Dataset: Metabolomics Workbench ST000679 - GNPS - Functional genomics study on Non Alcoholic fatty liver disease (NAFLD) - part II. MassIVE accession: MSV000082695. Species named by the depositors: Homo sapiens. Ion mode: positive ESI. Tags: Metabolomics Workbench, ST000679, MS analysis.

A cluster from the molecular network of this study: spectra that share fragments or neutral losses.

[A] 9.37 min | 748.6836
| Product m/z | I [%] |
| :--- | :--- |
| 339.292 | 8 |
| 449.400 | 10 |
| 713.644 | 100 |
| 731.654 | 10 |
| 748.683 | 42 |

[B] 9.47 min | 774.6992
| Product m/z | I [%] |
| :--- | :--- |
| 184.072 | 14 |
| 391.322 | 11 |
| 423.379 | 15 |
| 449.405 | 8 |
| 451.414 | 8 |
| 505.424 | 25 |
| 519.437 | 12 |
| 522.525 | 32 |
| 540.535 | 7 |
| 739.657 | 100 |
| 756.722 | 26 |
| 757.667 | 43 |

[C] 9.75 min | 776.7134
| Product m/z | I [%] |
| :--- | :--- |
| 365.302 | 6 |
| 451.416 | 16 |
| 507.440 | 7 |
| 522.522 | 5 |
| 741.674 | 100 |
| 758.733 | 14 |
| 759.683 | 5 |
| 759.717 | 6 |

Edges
C - A: 28.030 (+C2H4)
C - B: 2.014 (+H2)

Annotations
A: Assigned ions: 731.654 C47H87O5+, 713.644 C47H85O4+, 449.400 C29H53O3+. Likely formula C47H86O5 ([M+NH4]+, ion C47H90NO5+). Likely class: Glycerolipids. (p = 0.98)
C: Assigned ions: 741.674 C49H89O4+, 507.440 C32H59O4+, 451.416 C29H55O3+. Likely formula C49H90O5 ([M+NH4]+, ion C49H94NO5+). Likely class: Glycerolipids. (p = 0.97)
B: Composition C49H92NO5+; not identified further.
